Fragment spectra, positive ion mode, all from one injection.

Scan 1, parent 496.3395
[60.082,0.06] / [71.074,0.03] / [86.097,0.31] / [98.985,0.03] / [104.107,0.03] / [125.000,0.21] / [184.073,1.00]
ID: LPC 16:0, C24H50NO7P, [M+H]+; lysophosphatidylcholine by its class-specific fragments. Collision energy 27.5.
Annotated peaks: 60.082: C3H10N+; 86.097: C5H12N+; 125.000: C2H6O4P+; 184.073: C5H15NO4P+

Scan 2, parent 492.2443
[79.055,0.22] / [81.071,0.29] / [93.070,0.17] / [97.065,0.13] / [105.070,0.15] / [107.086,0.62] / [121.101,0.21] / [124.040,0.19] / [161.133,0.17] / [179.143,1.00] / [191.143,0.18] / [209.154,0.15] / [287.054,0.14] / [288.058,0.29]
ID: Likely formula C22H34O11 ([M+NH4]+, ion C22H38NO11+). Collision energy 27.5.
Annotated peaks: 79.055: C6H7+; 81.071: C6H9+; 93.070: C7H9+; 97.065: C6H9O+; 105.070: C8H9+; 107.086: C8H11+; 121.101: C9H13+; 161.133: C12H17+; 179.143: C12H19O+; 191.143: C13H19O+; 209.154: C13H21O2+

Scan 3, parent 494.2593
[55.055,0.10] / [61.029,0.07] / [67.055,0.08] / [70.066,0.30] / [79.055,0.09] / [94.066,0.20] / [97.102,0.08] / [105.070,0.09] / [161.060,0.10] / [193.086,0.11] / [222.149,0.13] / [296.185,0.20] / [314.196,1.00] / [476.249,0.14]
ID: Composition C22H40NO11+; not identified further. Collision energy 27.5.
Annotated peaks: 55.055: C4H7+; 61.029: C2H5O2+; 67.055: C5H7+; 70.066: C4H8N+; 79.055: C6H7+; 94.066: C6H8N+; 97.102: C7H13+; 105.070: C8H9+; 161.060: C10H9O2+; 193.086: C11H13O3+; 222.149: C13H20NO2+; 296.185: C16H26NO4+ loss of C6H14O7; 314.196: C16H28NO5+ loss of C6H12O6; 476.249: C22H38NO10+ loss of H2O

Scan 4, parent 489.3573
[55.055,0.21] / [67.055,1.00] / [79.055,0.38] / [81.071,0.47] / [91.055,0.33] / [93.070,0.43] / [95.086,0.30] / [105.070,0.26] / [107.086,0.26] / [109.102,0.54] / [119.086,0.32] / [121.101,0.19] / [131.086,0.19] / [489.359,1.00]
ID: Composition C30H49O5+; not identified further. Collision energy 27.5.
Annotated peaks: 55.055: C4H7+; 67.055: C5H7+; 79.055: C6H7+; 81.071: C6H9+; 91.055: C7H7+; 93.070: C7H9+; 95.086: C7H11+; 105.070: C8H9+; 107.086: C8H11+; 109.102: C8H13+; 119.086: C9H11+; 121.101: C9H13+; 131.086: C10H11+; 489.359: C30H49O5+ precursor

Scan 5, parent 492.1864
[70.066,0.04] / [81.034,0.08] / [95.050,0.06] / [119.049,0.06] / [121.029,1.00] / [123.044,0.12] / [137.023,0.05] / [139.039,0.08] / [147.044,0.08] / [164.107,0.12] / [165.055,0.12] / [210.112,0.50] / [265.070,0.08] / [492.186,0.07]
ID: Tentative composition C24H30NO10+. Collision energy 27.5.
Annotated peaks: 81.034: C5H5O+; 95.050: C6H7O+; 119.049: C8H7O+; 121.029: C7H5O2+; 123.044: C7H7O2+; 137.023: C7H5O3+; 139.039: C7H7O3+; 147.044: C9H7O2+; 164.107: C10H14NO+; 165.055: C9H9O3+; 210.112: C11H16NO3+; 265.070: C13H13O6+; 492.186: C24H30NO10+ precursor

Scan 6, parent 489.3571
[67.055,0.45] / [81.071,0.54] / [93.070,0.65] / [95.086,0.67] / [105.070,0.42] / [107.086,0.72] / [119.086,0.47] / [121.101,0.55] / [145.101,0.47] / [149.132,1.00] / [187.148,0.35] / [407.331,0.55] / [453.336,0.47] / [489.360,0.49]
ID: Composition C30H49O5+; not identified further. Collision energy 27.5.
Annotated peaks: 67.055: C5H7+; 81.071: C6H9+; 93.070: C7H9+; 95.086: C7H11+; 105.070: C8H9+; 107.086: C8H11+; 119.086: C9H11+; 121.101: C9H13+; 145.101: C11H13+; 149.132: C11H17+; 187.148: C14H19+; 407.331: C29H43O+ loss of CH6O4; 453.336: C30H45O3+ loss of 2 H2O; 489.360: C30H49O5+ precursor

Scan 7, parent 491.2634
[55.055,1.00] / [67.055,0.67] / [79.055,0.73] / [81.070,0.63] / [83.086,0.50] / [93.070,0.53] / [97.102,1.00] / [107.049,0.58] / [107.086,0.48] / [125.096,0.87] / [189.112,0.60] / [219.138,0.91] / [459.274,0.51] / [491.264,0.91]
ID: Composition C27H39O8+; not identified further. Collision energy 27.5.
Annotated peaks: 55.055: C4H7+; 67.055: C5H7+; 79.055: C6H7+; 81.070: C6H9+; 83.086: C6H11+; 93.070: C7H9+; 97.102: C7H13+; 107.049: C7H7O+; 107.086: C8H11+; 125.096: C8H13O+; 189.112: C9H17O4+; 219.138: C14H19O2+; 491.264: C27H39O8+ precursor

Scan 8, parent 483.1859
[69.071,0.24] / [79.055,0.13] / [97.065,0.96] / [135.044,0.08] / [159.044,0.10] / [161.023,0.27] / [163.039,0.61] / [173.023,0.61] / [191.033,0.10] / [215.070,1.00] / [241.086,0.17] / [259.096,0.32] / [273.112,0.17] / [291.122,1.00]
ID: Likely formula C23H30O11 ([M+H]+, ion C23H31O11+). Collision energy 27.5.
Annotated peaks: 69.071: C5H9+; 79.055: C6H7+; 97.065: C6H9O+; 135.044: C8H7O2+; 159.044: C10H7O2+; 161.023: C9H5O3+; 163.039: C9H7O3+; 191.033: C10H7O4+; 215.070: C13H11O3+; 241.086: C15H13O3+; 259.096: C15H15O4+; 273.112: C16H17O4+; 291.122: C16H19O5+ loss of C7H12O6

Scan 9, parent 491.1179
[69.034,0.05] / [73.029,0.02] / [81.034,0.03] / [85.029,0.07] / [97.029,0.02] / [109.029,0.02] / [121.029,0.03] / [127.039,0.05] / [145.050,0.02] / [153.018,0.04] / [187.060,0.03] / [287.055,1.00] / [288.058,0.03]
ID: Level 3: C23H22O12 | [M+H]+ | kaempferol-O-acetylhexoside or isomer | CC(=O)OCC1OC(Oc2c(-c3ccc(O)cc3)oc3cc(O)cc(O)c3c2=O)C(O)C(O)C1O. Collision energy 27.5.
Annotated peaks: 109.029: C6H5O2+; 127.039: C6H7O3+; 145.050: C6H9O4+; 187.060: C8H11O5+; 287.055: C15H11O6+

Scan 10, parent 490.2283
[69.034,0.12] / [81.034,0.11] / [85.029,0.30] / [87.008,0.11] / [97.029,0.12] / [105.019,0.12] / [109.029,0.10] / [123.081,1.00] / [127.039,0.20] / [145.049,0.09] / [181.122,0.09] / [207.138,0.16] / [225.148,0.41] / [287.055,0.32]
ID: Likely formula C22H32O11 ([M+NH4]+, ion C22H36NO11+). Collision energy 27.5.
Annotated peaks: 69.034: C4H5O+; 81.034: C5H5O+; 85.029: C4H5O2+; 87.008: C3H3O3+; 97.029: C5H5O2+; 105.019: C3H5O4+; 109.029: C6H5O2+; 123.081: C8H11O+; 127.039: C6H7O3+; 145.049: C6H9O4+; 181.122: C11H17O2+; 207.138: C13H19O2+; 225.148: C13H21O3+

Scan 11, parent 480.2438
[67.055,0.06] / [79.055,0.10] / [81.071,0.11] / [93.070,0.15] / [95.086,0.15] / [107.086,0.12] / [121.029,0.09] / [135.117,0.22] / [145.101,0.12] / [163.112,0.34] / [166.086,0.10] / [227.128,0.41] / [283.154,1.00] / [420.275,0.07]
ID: Likely formula C21H34O11 ([M+NH4]+, ion C21H38NO11+). Collision energy 27.5.
Annotated peaks: 67.055: C5H7+; 79.055: C6H7+; 81.071: C6H9+; 93.070: C7H9+; 95.086: C7H11+; 107.086: C8H11+; 121.029: C7H5O2+; 135.117: C10H15+; 145.101: C11H13+; 163.112: C11H15O+; 166.086: C9H12NO2+; 227.128: C12H19O4+; 283.154: C15H23O5+ loss of C6H15NO6

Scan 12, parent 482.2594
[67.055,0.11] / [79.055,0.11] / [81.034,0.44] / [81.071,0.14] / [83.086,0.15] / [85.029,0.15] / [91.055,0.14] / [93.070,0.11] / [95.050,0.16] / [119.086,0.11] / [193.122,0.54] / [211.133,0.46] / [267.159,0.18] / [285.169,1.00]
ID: Likely formula C21H36O11 ([M+NH4]+, ion C21H40NO11+). Collision energy 27.5.
Annotated peaks: 67.055: C5H7+; 79.055: C6H7+; 81.034: C5H5O+; 81.071: C6H9+; 83.086: C6H11+; 85.029: C4H5O2+; 91.055: C7H7+; 93.070: C7H9+; 95.050: C6H7O+; 119.086: C9H11+; 193.122: C12H17O2+; 211.133: C12H19O3+; 285.169: C15H25O5+ loss of C6H15NO6

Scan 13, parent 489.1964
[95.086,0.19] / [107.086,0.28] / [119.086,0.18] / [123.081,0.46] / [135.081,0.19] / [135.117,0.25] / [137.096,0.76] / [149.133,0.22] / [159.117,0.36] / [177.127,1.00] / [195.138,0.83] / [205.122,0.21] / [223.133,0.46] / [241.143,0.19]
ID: Likely formula C22H32O12 ([M+H]+, ion C22H33O12+). Collision energy 27.5.
Annotated peaks: 95.086: C7H11+; 107.086: C8H11+; 119.086: C9H11+; 123.081: C8H11O+; 135.081: C9H11O+; 135.117: C10H15+; 137.096: C9H13O+; 149.133: C11H17+; 159.117: C12H15+; 177.127: C12H17O+; 195.138: C12H19O2+; 205.122: C13H17O2+; 223.133: C13H19O3+; 241.143: C13H21O4+

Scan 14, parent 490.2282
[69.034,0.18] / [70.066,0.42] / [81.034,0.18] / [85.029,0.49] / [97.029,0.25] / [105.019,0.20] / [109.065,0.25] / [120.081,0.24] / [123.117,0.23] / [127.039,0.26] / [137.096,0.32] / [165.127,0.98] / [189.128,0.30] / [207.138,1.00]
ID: Composition C22H36NO11+; not identified further. Collision energy 27.5.
Annotated peaks: 69.034: C4H5O+; 81.034: C5H5O+; 85.029: C4H5O2+; 97.029: C5H5O2+; 105.019: C3H5O4+; 109.065: C7H9O+; 123.117: C9H15+; 127.039: C6H7O3+; 137.096: C9H13O+; 165.127: C11H17O+; 189.128: C13H17O+; 207.138: C13H19O2+

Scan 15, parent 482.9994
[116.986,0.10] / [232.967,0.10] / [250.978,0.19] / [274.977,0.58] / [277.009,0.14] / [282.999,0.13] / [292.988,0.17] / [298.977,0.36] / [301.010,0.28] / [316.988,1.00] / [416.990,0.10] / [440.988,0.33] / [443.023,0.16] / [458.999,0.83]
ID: No confident match or formula. Collision energy 27.5.

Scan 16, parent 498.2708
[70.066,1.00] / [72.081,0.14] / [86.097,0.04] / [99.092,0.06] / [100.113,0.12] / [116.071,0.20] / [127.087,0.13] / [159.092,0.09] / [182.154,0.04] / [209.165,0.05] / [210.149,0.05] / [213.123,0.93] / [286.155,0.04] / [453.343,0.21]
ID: Likely formula C26H35N5O5 ([M+H]+, ion C26H36N5O5+). Class: Polypeptides. Collision energy 27.5.
Annotated peaks: 70.066: C4H8N+; 72.081: C4H10N+; 86.097: C5H12N+; 99.092: C5H11N2+; 100.113: C6H14N+; 116.071: C5H10NO2+; 127.087: C6H11N2O+; 159.092: C10H11N2+; 182.154: C11H20NO+; 209.165: C12H21N2O+; 210.149: C12H20NO2+; 213.123: C10H17N2O3+; 286.155: C16H20N3O2+
Possible structures for C26H35N5O5 [M+H]+ (probability): CC(C)C(N)C(=O)NC(Cc1c[nH]c2ccccc12)C(=O)N1CCCC1C(=O)N1CCCC1C(=O)O (in silico), p=0.22; something else, p=0.78

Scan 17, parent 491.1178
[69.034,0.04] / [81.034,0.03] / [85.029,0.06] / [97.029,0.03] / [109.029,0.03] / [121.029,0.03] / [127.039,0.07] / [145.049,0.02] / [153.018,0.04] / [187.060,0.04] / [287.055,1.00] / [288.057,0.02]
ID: [M+H]+ of C23H22O12. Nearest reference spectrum kaempferol-O-acetylhexoside, CC(=O)OCC1OC(Oc2c(-c3ccc(O)cc3)oc3cc(O)cc(O)c3c2=O)C(O)C(O)C1O; the fit is partial, so an isomer is as likely. Compound class: Flavonoids. Collision energy 27.5.
Annotated peaks: 109.029: C6H5O2+; 127.039: C6H7O3+; 145.049: C6H9O4+; 187.060: C8H11O5+; 287.055: C15H11O6+

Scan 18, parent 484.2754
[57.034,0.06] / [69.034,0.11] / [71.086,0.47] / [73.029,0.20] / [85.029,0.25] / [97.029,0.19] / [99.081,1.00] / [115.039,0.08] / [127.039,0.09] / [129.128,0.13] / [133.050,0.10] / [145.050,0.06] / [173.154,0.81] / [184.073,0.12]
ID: Likely formula C21H38O11 ([M+NH4]+, ion C21H42NO11+). Class: Fatty Acyls. Collision energy 27.5.
Annotated peaks: 57.034: C3H5O+; 69.034: C4H5O+; 71.086: C5H11+; 73.029: C3H5O2+; 85.029: C4H5O2+; 97.029: C5H5O2+; 99.081: C6H11O+; 115.039: C5H7O3+; 127.039: C6H7O3+; 129.128: C8H17O+; 133.050: C5H9O4+; 145.050: C6H9O4+; 173.154: C10H21O2+; 184.073: C9H12O4+•

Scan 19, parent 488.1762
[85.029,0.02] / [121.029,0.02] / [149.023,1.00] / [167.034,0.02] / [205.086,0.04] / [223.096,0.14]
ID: Likely formula C21H26O12 ([M+NH4]+, ion C21H30NO12+). Class: Carboxylic acids and derivatives. Collision energy 27.5.
Annotated peaks: 149.023: C8H5O3+; 205.086: C12H13O3+; 223.096: C12H15O4+
Possible structures for C21H26O12 [M+NH4]+ (probability): CCCCOC(=O)c1ccccc1C(=O)OC1OC(COC(=O)CC(=O)O)C(O)C(O)C1O (in silico), p=0.17; something else, p=0.83

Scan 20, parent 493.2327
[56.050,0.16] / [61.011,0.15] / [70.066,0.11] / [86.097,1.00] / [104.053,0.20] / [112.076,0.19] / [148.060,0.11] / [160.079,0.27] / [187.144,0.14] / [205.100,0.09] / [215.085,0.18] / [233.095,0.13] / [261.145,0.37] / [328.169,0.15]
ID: Likely formula C20H36N4O8S ([M+H]+, ion C20H37N4O8S+). Class: Polypeptides. Collision energy 27.5.
Annotated peaks: 56.050: C3H6N+; 61.011: C2H5S+; 70.066: C4H8N+; 86.097: C5H12N+; 104.053: C4H10NS+; 112.076: C6H10NO+; 148.060: C5H10NO4+; 160.079: C7H14NOS+; 187.144: C9H19N2O2+; 205.100: C8H17N2O2S+; 233.095: C9H17N2O3S+; 261.145: C11H21N2O5+; 328.169: C15H26N3O3S+ loss of C5H11NO5

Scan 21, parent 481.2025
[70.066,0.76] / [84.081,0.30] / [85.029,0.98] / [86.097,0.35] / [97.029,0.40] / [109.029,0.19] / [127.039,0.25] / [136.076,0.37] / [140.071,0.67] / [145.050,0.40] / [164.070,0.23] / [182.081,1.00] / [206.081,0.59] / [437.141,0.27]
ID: Likely formula C19H29NO12 ([M+NH4]+, ion C19H33N2O12+). Collision energy 27.5.
Annotated peaks: 70.066: C4H8N+; 84.081: C5H10N+; 85.029: C4H5O2+; 86.097: C5H12N+; 97.029: C5H5O2+; 109.029: C6H5O2+; 127.039: C6H7O3+; 136.076: C8H10NO+; 140.071: C7H10NO2+; 145.050: C6H9O4+; 164.070: C9H10NO2+; 182.081: C9H12NO3+; 206.081: C11H12NO3+; 437.141: C16H25N2O12+ loss of C3H8

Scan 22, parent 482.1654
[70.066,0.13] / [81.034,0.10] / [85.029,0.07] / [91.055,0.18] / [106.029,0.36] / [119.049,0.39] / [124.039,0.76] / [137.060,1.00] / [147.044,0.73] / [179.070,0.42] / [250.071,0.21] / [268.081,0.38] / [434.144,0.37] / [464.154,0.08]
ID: Composition C22H28NO11+; not identified further. Class: Organooxygen compounds. Collision energy 27.5.
Annotated peaks: 70.066: C4H8N+; 81.034: C5H5O+; 85.029: C4H5O2+; 91.055: C7H7+; 106.029: C6H4NO+; 119.049: C8H7O+; 124.039: C6H6NO2+; 137.060: C8H9O2+; 147.044: C9H7O2+; 179.070: C10H11O3+; 250.071: C12H12NO5+; 268.081: C12H14NO6+; 434.144: C21H24NO9+ loss of CH4O2

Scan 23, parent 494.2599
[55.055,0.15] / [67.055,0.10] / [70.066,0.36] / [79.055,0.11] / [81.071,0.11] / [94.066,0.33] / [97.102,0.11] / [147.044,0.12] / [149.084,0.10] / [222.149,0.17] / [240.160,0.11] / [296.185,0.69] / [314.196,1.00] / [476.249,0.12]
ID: Likely formula C22H39NO11 ([M+H]+, ion C22H40NO11+). Collision energy 27.5.
Annotated peaks: 55.055: C4H7+; 67.055: C5H7+; 70.066: C4H8N+; 79.055: C6H7+; 81.071: C6H9+; 94.066: C6H8N+; 97.102: C7H13+; 147.044: C9H7O2+; 149.084: C9H11NO+•; 222.149: C13H20NO2+; 240.160: C13H22NO3+; 296.185: C16H26NO4+ loss of C6H14O7; 314.196: C16H28NO5+ loss of C6H12O6; 476.249: C22H38NO10+ loss of H2O

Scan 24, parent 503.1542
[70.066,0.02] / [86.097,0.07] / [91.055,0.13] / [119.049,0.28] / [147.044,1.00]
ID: Composition C25H27O11+; not identified further. Collision energy 27.5.
Annotated peaks: 91.055: C7H7+; 119.049: C8H7O+; 147.044: C9H7O2+

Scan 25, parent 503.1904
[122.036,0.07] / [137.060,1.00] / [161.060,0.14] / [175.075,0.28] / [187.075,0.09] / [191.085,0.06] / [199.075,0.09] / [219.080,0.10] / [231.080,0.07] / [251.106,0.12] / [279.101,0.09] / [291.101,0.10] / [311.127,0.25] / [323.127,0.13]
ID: [M+H-H2O]+, C26H32O11, COc1cc(C2Oc3c(OC)cc(C=CCO)cc3C2CO)ccc1OC1OC(CO)C(O)C(O)C1O, Dehydrodiconiferyl alcohol 4-O-beta-D-glucopyranoside [level 2] Regioisomers cannot be ruled out by MS2. (2-arylbenzofuran flavonoids). Collision energy 27.5.
Annotated peaks: 137.060: C8H9O2+; 161.060: C10H9O2+; 175.075: C11H11O2+; 187.075: C12H11O2+; 191.085: C15H11+; 199.075: C13H11O2+; 219.080: C16H11O+; 231.080: C17H11O+; 251.106: C17H15O2+; 279.101: C18H15O3+; 291.101: C19H15O3+; 311.127: C19H19O4+ loss of C7H12O6; 323.127: C20H19O4+ loss of C6H12O6

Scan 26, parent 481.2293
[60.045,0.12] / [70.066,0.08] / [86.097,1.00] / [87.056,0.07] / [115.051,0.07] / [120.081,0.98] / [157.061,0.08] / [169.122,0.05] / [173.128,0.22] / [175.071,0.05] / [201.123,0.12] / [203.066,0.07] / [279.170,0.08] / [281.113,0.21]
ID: Likely formula C22H32N4O8 ([M+H]+, ion C22H33N4O8+). Class: Polypeptides. Collision energy 27.5.
Annotated peaks: 60.045: C2H6NO+; 70.066: C4H8N+; 86.097: C5H12N+; 87.056: C3H7N2O+; 115.051: C4H7N2O2+; 120.081: C8H10N+; 157.061: C6H9N2O3+; 169.122: C10H17O2+; 173.128: C8H17N2O2+; 175.071: C6H11N2O4+; 201.123: C9H17N2O3+; 203.066: C7H11N2O5+; 279.170: C15H23N2O3+; 281.113: C13H17N2O5+
Possible structures for C22H32N4O8 [M+H]+ (probability): CC(C)CC(NC(=O)C(N)CO)C(=O)NC(Cc1ccccc1)C(=O)NC(CC(=O)O)C(=O)O (in silico), p=0.15; CCC(C)C(NC(=O)C(N)CO)C(=O)NC(Cc1ccccc1)C(=O)NC(CC(=O)O)C(=O)O (in silico), p=0.06; something else, p=0.79

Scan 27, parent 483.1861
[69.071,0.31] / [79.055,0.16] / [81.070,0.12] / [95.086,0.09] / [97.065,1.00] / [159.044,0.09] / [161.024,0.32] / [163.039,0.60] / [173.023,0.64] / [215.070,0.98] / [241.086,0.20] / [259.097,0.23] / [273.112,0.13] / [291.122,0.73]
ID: Likely formula C23H30O11 ([M+H]+, ion C23H31O11+). Collision energy 27.5.
Annotated peaks: 69.071: C5H9+; 79.055: C6H7+; 81.070: C6H9+; 95.086: C7H11+; 97.065: C6H9O+; 159.044: C10H7O2+; 161.024: C9H5O3+; 163.039: C9H7O3+; 215.070: C13H11O3+; 241.086: C15H13O3+; 259.097: C15H15O4+; 273.112: C16H17O4+; 291.122: C16H19O5+ loss of C7H12O6

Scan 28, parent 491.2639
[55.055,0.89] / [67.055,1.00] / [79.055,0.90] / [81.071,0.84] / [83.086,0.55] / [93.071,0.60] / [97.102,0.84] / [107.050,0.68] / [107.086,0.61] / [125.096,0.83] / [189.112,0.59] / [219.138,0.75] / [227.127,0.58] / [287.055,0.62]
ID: Composition C27H39O8+; not identified further. Collision energy 27.5.
Annotated peaks: 55.055: C4H7+; 67.055: C5H7+; 79.055: C6H7+; 81.071: C6H9+; 83.086: C6H11+; 93.071: C7H9+; 97.102: C7H13+; 107.050: C7H7O+; 107.086: C8H11+; 125.096: C8H13O+; 189.112: C9H17O4+; 219.138: C14H19O2+; 227.127: C12H19O4+

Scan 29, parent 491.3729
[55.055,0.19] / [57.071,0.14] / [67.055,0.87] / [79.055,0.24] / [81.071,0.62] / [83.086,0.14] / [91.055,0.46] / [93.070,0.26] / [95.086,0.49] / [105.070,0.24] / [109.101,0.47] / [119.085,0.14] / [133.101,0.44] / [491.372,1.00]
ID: Composition C30H51O5+; not identified further. Collision energy 27.5.
Annotated peaks: 55.055: C4H7+; 57.071: C4H9+; 67.055: C5H7+; 79.055: C6H7+; 81.071: C6H9+; 83.086: C6H11+; 91.055: C7H7+; 93.070: C7H9+; 95.086: C7H11+; 105.070: C8H9+; 109.101: C8H13+; 119.085: C9H11+; 133.101: C10H13+; 491.372: C30H51O5+ precursor

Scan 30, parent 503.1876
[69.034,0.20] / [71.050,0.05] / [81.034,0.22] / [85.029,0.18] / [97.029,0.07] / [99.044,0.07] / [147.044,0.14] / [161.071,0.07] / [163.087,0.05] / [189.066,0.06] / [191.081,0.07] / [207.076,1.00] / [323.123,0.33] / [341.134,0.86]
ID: Likely formula C21H30N2O12 ([M+H]+, ion C21H31N2O12+). Collision energy 27.5.
Annotated peaks: 69.034: C4H5O+; 71.050: C4H7O+; 81.034: C5H5O+; 85.029: C4H5O2+; 97.029: C5H5O2+; 99.044: C5H7O2+; 147.044: C9H7O2+; 161.071: C9H9N2O+; 163.087: C9H11N2O+; 189.066: C10H9N2O2+; 191.081: C10H11N2O2+; 207.076: C10H11N2O3+; 323.123: C15H19N2O6+ loss of C6H12O6; 341.134: C15H21N2O7+ loss of C6H10O5

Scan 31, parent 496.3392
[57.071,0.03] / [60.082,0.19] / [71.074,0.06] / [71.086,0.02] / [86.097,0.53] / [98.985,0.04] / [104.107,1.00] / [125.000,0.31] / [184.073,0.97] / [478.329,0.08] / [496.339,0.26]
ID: Level 3: LPC 16:0 | C24H50NO7P | [M+H]+. The spectrum gives chain length, not branching or attachment site. Collision energy 27.5.
Annotated peaks: 60.082: C3H10N+; 86.097: C5H12N+; 104.107: C5H14NO+; 125.000: C2H6O4P+; 184.073: C5H15NO4P+; 478.329: C24H49NO6P+ loss of H2O; 496.339: C24H51NO7P+ precursor

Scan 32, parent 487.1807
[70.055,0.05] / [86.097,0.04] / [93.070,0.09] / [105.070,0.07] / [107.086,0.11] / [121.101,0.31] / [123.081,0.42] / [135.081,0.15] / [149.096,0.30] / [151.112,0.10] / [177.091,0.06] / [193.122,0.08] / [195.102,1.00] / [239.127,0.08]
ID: Composition C22H31O12+; not identified further. Collision energy 27.5.
Annotated peaks: 93.070: C7H9+; 105.070: C8H9+; 107.086: C8H11+; 121.101: C9H13+; 123.081: C8H11O+; 135.081: C9H11O+; 149.096: C10H13O+; 151.112: C10H15O+; 177.091: C11H13O2+; 193.122: C12H17O2+; 195.102: C11H15O3+; 239.127: C13H19O4+

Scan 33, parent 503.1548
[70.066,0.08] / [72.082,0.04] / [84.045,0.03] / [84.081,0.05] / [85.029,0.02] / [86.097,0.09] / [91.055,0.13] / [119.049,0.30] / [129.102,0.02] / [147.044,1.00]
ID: Composition C25H27O11+; not identified further. Collision energy 27.5.
Annotated peaks: 91.055: C7H7+; 119.049: C8H7O+; 147.044: C9H7O2+

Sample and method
Source given for the study: Vachellia farnesiana
MS platform: Q Exactive
Study: Reference metabolome of Vachellia farnesiana, several tissues, redundant spectra removed
